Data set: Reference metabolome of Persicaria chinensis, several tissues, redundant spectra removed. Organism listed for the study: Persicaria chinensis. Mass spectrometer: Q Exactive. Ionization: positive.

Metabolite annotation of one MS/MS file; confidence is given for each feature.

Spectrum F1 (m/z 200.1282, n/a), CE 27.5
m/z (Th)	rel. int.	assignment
71.086	0.082	C5H11+
84.045	0.153	C4H6NO+
85.029	0.264	C4H5O2+
88.113	0.020
95.013	0.021
102.055	0.148	C4H8NO2+
130.050	1.000	C5H8NO3+
200.128	0.847	precursor
Best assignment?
Composition C10H18NO3+; not identified further.

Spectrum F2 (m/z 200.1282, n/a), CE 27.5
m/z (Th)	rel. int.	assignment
71.086	0.074	C5H11+
84.045	0.089	C4H6NO+
85.029	0.194	C4H5O2+
87.045	0.012
88.113	0.102	C5H14N+
95.013	0.013
102.055	0.086	C4H8NO2+
112.040	0.011
130.050	0.488	C5H8NO3+
172.133	0.032	C9H18NO2+
200.128	1.000	precursor
Which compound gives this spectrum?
Composition C10H18NO3+; not identified further.

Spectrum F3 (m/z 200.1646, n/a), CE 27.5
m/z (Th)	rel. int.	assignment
55.055	0.049	C4H7+
58.066	0.142	C3H8N+
67.055	0.047	C5H7+
69.071	0.081	C5H9+
71.050	0.021	C4H7O+
79.055	0.021	C6H7+
81.071	0.177	C6H9+
83.086	0.030	C6H11+
84.081	0.032	C5H10N+
85.065	0.022	C5H9O+
91.055	0.022	C7H7+
95.086	0.046	C7H11+
105.070	0.028	C8H9+
109.065	0.023	C7H9O+
112.076	0.038	C6H10NO+
119.086	0.028	C9H11+
121.101	0.029	C9H13+
123.117	0.073	C9H15+
147.117	0.059	C11H15+
182.090	0.047
182.154	0.106	C11H20NO+
200.165	1.000	precursor
What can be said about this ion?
Composition C11H22NO2+; not identified further.
Possible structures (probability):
  11-iminoundecanoic acid, N=CCCCCCCCCCC(=O)O as [M+H]+: 0.25
  11-amino-10-hydroxyundecanoic acid, NCC(O)CCCCCCCCC(=O)O as [M+H-H2O]+: 0.08
  not listed: 0.67

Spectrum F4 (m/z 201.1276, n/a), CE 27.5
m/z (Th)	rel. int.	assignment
81.071	0.055	C6H9+
91.055	0.110	C7H7+
93.070	0.071	C7H9+
105.070	0.135	C8H9+
117.070	0.068	C9H9+
119.086	0.211	C9H11+
129.070	0.086	C10H9+
131.086	0.382	C10H11+
133.101	0.392	C10H13+
143.086	0.332	C11H11+
144.094	0.086
145.101	0.442	C11H13+
157.101	0.065	C12H13+
158.109	0.402	C12H14+•
159.081	0.093	C11H11O+
159.117	0.185	C12H15+
171.081	0.104	C12H11O+
172.088	0.118	C12H12O+•
173.097	0.128	C12H13O+
173.133	1.000	C13H17+
186.104	0.380	C13H14O+•
201.127	0.729	precursor
Identity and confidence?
Composition C14H17O+; not identified further.

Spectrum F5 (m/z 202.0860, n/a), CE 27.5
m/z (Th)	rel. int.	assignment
56.050	0.021
58.996	0.028
85.011	0.053
98.097	0.027
113.042	0.021
115.055	0.042	C9H7+
117.058	0.029
142.065	0.060	C10H8N+
143.073	0.122	C10H9N+•
144.044	0.049	C9H6NO+
145.052	0.104	C9H7NO+•
160.076	1.000	C10H10NO+
161.079	0.034
170.060	0.095	C11H8NO+
202.087	0.116	precursor
Which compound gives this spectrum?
Composition C12H12NO2+; not identified further. Likely class: Indoles and derivatives.

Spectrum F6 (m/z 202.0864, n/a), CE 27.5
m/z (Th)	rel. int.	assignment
55.019	0.298	C3H3O+
82.030	0.024
91.055	0.225	C7H7+
100.040	0.021
103.055	0.574	C8H7+
118.065	0.078	C8H8N+
120.081	1.000	C8H10N+
121.065	0.021
128.050	0.033
129.070	0.100	C10H9+
131.086	0.045	C10H11+
132.045	0.105	C8H6NO+
132.081	0.036
146.060	0.189	C9H8NO+
146.096	0.027
156.081	0.255	C11H10N+
157.065	0.100	C11H9O+
174.055	0.279	C10H8NO2+
174.091	0.249	C11H12NO+
184.076	0.275	C12H10NO+
185.060	0.031
202.086	0.519	precursor
What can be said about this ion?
Composition C12H12NO2+; not identified further.

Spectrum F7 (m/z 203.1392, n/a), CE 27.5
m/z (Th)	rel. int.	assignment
70.066	0.144	C4H8N+
71.061	0.035
86.097	1.000	C5H12N+
88.088	0.044
116.071	0.057	C5H10NO2+
130.065	0.081
157.076	0.126
158.129	0.026
161.030	0.024
Which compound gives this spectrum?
C9H19N2O3+; most likely C9H18N2O3 as [M+H]+. No structure assigned.
Possible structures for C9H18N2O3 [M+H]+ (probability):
  Ala-Ile, CCC(C)C(NC(=O)C(C)N)C(=O)O: 0.23
  Ala-Leu, CC(C)CC(NC(=O)C(C)N)C(=O)O: 0.04
  not listed: 0.73

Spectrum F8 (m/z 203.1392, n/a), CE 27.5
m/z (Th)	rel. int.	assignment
56.050	0.049	C3H6N+
57.071	0.248	C4H9+
74.097	0.848	C4H12N+
83.061	0.027
84.045	1.000	C4H6NO+
85.029	0.044	C4H5O2+
102.055	0.059	C4H8NO2+
130.050	0.366	C5H8NO3+
157.134	0.178	C8H17N2O+
186.113	0.686	C9H16NO3+
203.139	0.104	precursor
Which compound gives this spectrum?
C9H19N2O3+; most likely C9H18N2O3 as [M+H]+. No structure assigned. Likely class: Carboxylic acids and derivatives.
Possible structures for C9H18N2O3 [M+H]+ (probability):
  2-amino-5-(butylamino)-5-oxopentanoic acid, CCCCNC(=O)CCC(N)C(=O)O: 0.05
  2-amino-5-(2-methylpropylamino)-5-oxopentanoic acid, CC(C)CNC(=O)CCC(N)C(=O)O (in silico): 0.05
  not listed: 0.90

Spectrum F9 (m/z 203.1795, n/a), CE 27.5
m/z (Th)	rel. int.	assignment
55.055	0.107	C4H7+
67.055	0.148	C5H7+
69.071	0.266	C5H9+
79.055	0.089	C6H7+
81.071	0.439	C6H9+
91.055	0.189	C7H7+
93.071	0.145	C7H9+
95.086	0.334	C7H11+
105.070	1.000	C8H9+
107.086	0.202	C8H11+
109.102	0.297	C8H13+
117.070	0.059	C9H9+
119.086	0.805	C9H11+
121.101	0.193	C9H13+
123.117	0.107	C9H15+
131.086	0.067	C10H11+
133.101	0.506	C10H13+
145.101	0.125	C11H13+
147.117	0.886	C11H15+
160.125	0.075
161.133	0.274	C12H17+
203.180	0.889	precursor
What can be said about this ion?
Composition C15H23+; not identified further.

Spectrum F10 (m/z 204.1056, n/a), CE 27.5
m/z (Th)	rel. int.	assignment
55.019	0.100	C3H3O+
55.055	0.334	C4H7+
57.071	0.065	C4H9+
58.996	0.729	C2H3S+
61.012	0.098	C2H5S+
73.011	0.171	C3H5S+
76.022	0.191	C2H6NS+
79.055	0.104	C6H7+
81.071	0.638	C6H9+
83.086	0.127	C6H11+
86.991	0.448	C3H3OS+
88.040	0.057	C3H6NO2+
100.113	1.000	C6H14N+
105.001	0.177	C3H5O2S+
115.058	0.191	C6H11S+
116.053	0.100	C5H10NS+
121.065	0.144	C8H9O+
141.073	0.081	C8H13S+
149.023	0.267
158.100	0.345	C8H16NS+
187.079	0.688	C9H15O2S+
204.105	0.357	precursor
What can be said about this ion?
C9H18NO2S+; most likely C9H17NO2S as [M+H]+. No structure assigned. Likely class: Carboxylic acids and derivatives.
Possible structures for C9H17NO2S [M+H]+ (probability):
  2-pentyl-1,3-thiazolidine-4-carboxylic acid, CCCCCC1NC(C(=O)O)CS1: 0.27
  2-pentan-2-yl-1,3-thiazolidine-4-carboxylic acid, CCCC(C)C1NC(C(=O)O)CS1: 0.12
  CC(C)CCC1NC(C(=O)O)CS1 (in silico): 0.04
  CCC(C)CC1NC(C(=O)O)CS1 (in silico): 0.03
  not listed: 0.54

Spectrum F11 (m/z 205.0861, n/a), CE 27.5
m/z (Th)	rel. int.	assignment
57.071	0.026
67.055	0.046	C5H7+
91.055	0.086	C7H7+
103.055	0.144	C8H7+
108.081	0.029
115.055	0.253	C9H7+
117.070	0.889	C9H9+
118.074	0.025
121.029	0.030
131.049	0.198	C9H7O+
137.060	0.088	C8H9O2+
145.065	1.000	C10H9O+
146.069	0.028
149.023	0.214	C8H5O3+
150.091	0.052
155.060	0.034
162.068	0.027
163.076	0.188	C10H11O2+
177.091	0.396	C11H13O2+
178.086	0.129
190.062	0.044
205.086	0.193	precursor
Which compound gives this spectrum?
Composition C12H13O3+; not identified further.

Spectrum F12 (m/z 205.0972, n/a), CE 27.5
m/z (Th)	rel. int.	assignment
115.054	0.036	C9H7+
117.070	0.039	C9H9+
118.065	0.482	C8H8N+
130.065	0.043	C9H8N+ indolylmethyl (quinolinium)
132.081	0.114	C9H10N+
142.065	0.050	C10H8N+
143.073	0.074
144.081	0.251	C10H10N+
146.060	1.000	C9H8NO+
147.063	0.025
149.023	0.079
159.092	0.104	C10H11N2+ tryptophan immonium
170.060	0.076	C11H8NO+
178.050	0.039
188.071	0.800	C11H10NO2+
189.074	0.025
Which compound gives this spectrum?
[M+H]+ of Tryptophan (C11H12N2O2); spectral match. NC(Cc1c[nH]c2ccccc12)C(=O)O. (Indoles and derivatives)

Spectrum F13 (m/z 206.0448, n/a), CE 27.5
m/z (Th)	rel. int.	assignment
132.044	0.312	C8H6NO+
160.039	0.023	C9H6NO2+
178.050	1.000	C9H8NO3+
179.053	0.027
206.045	0.481	precursor
What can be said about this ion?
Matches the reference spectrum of xanthurenic acid. Formula C10H7NO4, ion [M+H]+, structure O=C(O)c1cc(=O)c2cccc(O)c2[nH]1. Class: Organoheterocyclic compounds > Quinolines and derivatives.

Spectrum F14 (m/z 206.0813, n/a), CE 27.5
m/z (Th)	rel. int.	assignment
67.055	0.240	C5H7+
79.055	0.071	C6H7+
81.070	0.031
82.029	0.035
91.055	0.065	C7H7+
95.050	0.151	C6H7O+
96.045	0.055	C5H6NO+
103.055	0.042	C8H7+
105.071	0.036
107.073	0.054
108.081	0.214	C7H10N+
110.061	0.070	C6H8NO+
118.066	0.046	C8H8N+
119.049	0.041	C8H7O+
120.081	0.228	C8H10N+
122.097	0.075	C8H12N+
146.060	0.035
150.092	0.386	C9H12NO+
175.039	0.031
178.086	1.000	C10H12NO2+
179.090	0.040
206.081	0.608	precursor
Which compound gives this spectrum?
Composition C11H12NO3+; not identified further.

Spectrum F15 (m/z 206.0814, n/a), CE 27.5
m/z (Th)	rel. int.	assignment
87.008	0.023
91.055	0.028
93.070	0.026
103.055	0.154	C8H7+
118.065	0.166	C8H8N+
120.081	1.000	C8H10N+
121.084	0.027
128.050	0.020
146.060	0.128	C9H8NO+
188.071	0.088	C11H10NO2+
206.081	0.033	precursor
What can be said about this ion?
Composition C11H12NO3+; not identified further.
Possible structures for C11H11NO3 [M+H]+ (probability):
  3-(2,3-dihydroindol-1-yl)-3-oxopropanoic acid, O=C(O)CC(=O)N1CCc2ccccc21: 0.12
  O=C(O)CC(=O)NC=Cc1ccccc1 (in silico): 0.03
  not listed: 0.85

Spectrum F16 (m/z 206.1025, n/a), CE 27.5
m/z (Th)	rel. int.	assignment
56.050	0.185	C3H6N+
58.066	0.256	C3H8N+
60.045	0.043	C2H6NO+
68.050	0.096	C4H6N+
69.071	0.039
70.066	0.037
76.077	0.042	C3H10NO+
80.050	0.037
81.034	0.037
84.045	1.000	C4H6NO+
85.029	0.161	C4H5O2+
96.081	0.974	C6H10N+
102.055	0.065	C4H8NO2+
122.060	0.041	C7H8NO+
124.076	0.585	C7H10NO+
132.045	0.123
142.086	0.697	C7H12NO2+
160.097	0.578	C7H14NO3+
170.081	0.573	C8H12NO3+
178.050	0.506
188.092	0.144	C8H14NO4+
206.102	0.545	precursor
Annotation?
C8H16NO5+; most likely C8H15NO5 as [M+H]+. No structure assigned.

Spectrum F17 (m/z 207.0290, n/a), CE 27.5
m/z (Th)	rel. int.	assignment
65.039	0.027
77.039	0.038
89.039	0.024
91.055	0.210	C7H7+
95.050	0.044
105.034	0.127	C7H5O+
119.050	0.202	C8H7O+
123.044	0.085	C7H7O2+
133.029	0.158	C8H5O2+
136.052	0.029
147.044	0.156
149.024	0.053	C8H5O3+
151.039	0.402	C8H7O3+
151.075	0.024
161.060	0.022
163.112	0.050
164.047	0.063
175.039	0.135
179.034	1.000	C9H7O4+
180.037	0.029
192.042	0.034
207.029	0.215	precursor
Which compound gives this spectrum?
Composition C10H7O5+; not identified further.

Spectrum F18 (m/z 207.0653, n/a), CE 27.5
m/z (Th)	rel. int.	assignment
53.039	0.050	C4H5+
57.034	0.056	C3H5O+
79.055	0.065	C6H7+
91.055	0.059	C7H7+
95.050	0.053	C6H7O+
105.034	1.000	C7H5O+
105.070	0.029
106.037	0.021
119.049	0.037
119.086	0.025
123.044	0.042	C7H7O2+
147.044	0.029
161.060	0.105	C10H9O2+
161.096	0.037
175.039	0.023
189.091	0.032
207.065	0.135	precursor
Which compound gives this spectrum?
Composition C11H11O4+; not identified further.

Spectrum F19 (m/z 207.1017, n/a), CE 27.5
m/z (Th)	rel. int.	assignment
67.055	0.191	C5H7+
79.055	0.171	C6H7+
81.071	0.082	C6H9+
91.055	0.201	C7H7+
93.070	0.095	C7H9+
95.050	0.135	C6H7O+
105.034	0.207	C7H5O+
105.070	0.383	C8H9+
107.050	0.090	C7H7O+
109.065	0.096	C7H9O+
109.102	0.481	C8H13+
119.086	0.285	C9H11+
128.062	0.158	C10H8+•
133.101	0.294	C10H13+
137.096	0.698	C9H13O+
143.086	0.220	C11H11+
147.081	0.311	C10H11O+
161.096	1.000	C11H13O+
161.133	0.130
165.091	0.350	C10H13O2+
189.091	0.147	C12H13O2+
207.102	0.225	precursor
Best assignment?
Composition C12H15O3+; not identified further.

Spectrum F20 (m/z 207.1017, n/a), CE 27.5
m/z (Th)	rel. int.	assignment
91.055	0.161	C7H7+
93.070	0.042	C7H9+
105.070	0.117	C8H9+
107.086	0.043	C8H11+
119.050	0.079	C8H7O+
119.086	0.071	C9H11+
121.065	0.051	C8H9O+
121.101	0.051	C9H13+
123.081	0.039
129.070	0.058	C10H9+
131.049	0.058	C9H7O+
131.086	0.043	C10H11+
146.073	0.064
147.044	0.041	C9H7O2+
147.117	0.062
148.052	0.049
149.096	0.106	C10H13O+
151.075	0.041	C9H11O2+
161.060	1.000	C10H9O2+
161.096	0.228	C11H13O+
189.091	0.251	C12H13O2+
189.127	0.059
What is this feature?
C12H15O3+; most likely C12H14O3 as [M+H]+. No structure assigned.
Possible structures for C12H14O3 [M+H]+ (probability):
  COc1cc(CCCO)cc2ccoc12: 0.43
  not listed: 0.57

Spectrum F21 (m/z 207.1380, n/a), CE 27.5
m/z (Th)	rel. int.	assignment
55.055	0.138	C4H7+
69.034	0.283	C4H5O+
79.055	0.061	C6H7+
91.055	0.113	C7H7+
93.070	0.069	C7H9+
95.086	0.043	C7H11+
105.070	0.117	C8H9+
107.086	0.060	C8H11+
109.065	0.056	C7H9O+
119.049	0.036
119.086	0.079	C9H11+
121.065	0.701	C8H9O+
121.101	0.039
123.081	0.150	C8H11O+
133.065	0.396	C9H9O+
135.081	0.101	C9H11O+
145.101	0.034
147.117	0.036
163.112	1.000	C11H15O+
164.115	0.044
189.127	0.078	C13H17O+
207.138	0.267	precursor
Best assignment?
Composition C13H19O2+; not identified further.

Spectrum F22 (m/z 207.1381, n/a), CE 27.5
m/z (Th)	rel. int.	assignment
79.055	0.053	C6H7+
81.071	0.050	C6H9+
91.055	0.113	C7H7+
93.070	0.084	C7H9+
95.086	0.057	C7H11+
105.070	0.179	C8H9+
107.086	0.123	C8H11+
109.065	0.079	C7H9O+
119.049	0.082	C8H7O+
119.086	0.150	C9H11+
121.101	0.116	C9H13+
123.081	0.167	C8H11O+
147.081	0.054	C10H11O+
147.117	0.121	C11H15+
149.096	1.000	C10H13O+
151.075	0.051	C9H11O2+
161.060	0.084
161.133	0.105	C12H17+
165.128	0.070	C11H17O+
171.117	0.101	C13H15+
189.128	0.344	C13H17O+
207.138	0.902	precursor
What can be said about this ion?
Composition C13H19O2+; not identified further.

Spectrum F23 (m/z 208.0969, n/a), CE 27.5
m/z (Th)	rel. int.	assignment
79.055	0.051	C6H7+
103.055	0.063	C8H7+
105.070	1.000	C8H9+
106.074	0.021
130.065	0.103	C9H8N+
148.076	0.787	C9H10NO+
190.086	0.022
208.097	0.055	precursor
Which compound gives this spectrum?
C11H14NO3+; most likely C11H13NO3 as [M+H]+. No structure assigned.
Possible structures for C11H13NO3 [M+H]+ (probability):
  methyl 2-oxo-2-(2-phenylethylamino)acetate, COC(=O)C(=O)NCCc1ccccc1: 0.22
  3-oxo-3-(2-phenylethylamino)propanoic acid, O=C(O)CC(=O)NCCc1ccccc1 (in silico): 0.14
  not listed: 0.64

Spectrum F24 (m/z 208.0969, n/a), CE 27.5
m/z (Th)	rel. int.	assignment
55.055	0.042	C4H7+
82.066	0.026
83.086	0.028
91.055	0.132	C7H7+
100.113	0.077
119.049	0.326	C8H7O+
147.044	1.000	C9H7O2+
148.047	0.029
Annotation?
Composition C11H14NO3+; not identified further. Likely class: Cinnamic acids and derivatives.

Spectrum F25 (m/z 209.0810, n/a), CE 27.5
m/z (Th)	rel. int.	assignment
55.019	0.141	C3H3O+
65.039	0.189	C5H5+
75.045	0.132	C3H7O2+
78.047	0.155	C6H6+•
79.055	0.101	C6H7+
85.029	0.110	C4H5O2+
91.055	0.495	C7H7+
93.034	0.379	C6H5O+
93.070	0.208	C7H9+
95.050	0.197	C6H7O+
97.065	0.149	C6H9O+
103.055	0.222	C8H7+
106.042	0.941	C7H6O+•
121.065	0.812	C8H9O+
125.060	0.240	C7H9O2+
134.036	0.174	C8H6O2+•
137.060	0.115	C8H9O2+
149.060	1.000	C9H9O2+
153.091	0.168	C9H13O2+
177.055	0.389	C10H9O3+
181.086	0.199	C10H13O3+
209.081	0.214	precursor
Which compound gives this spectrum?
Composition C11H13O4+; not identified further.
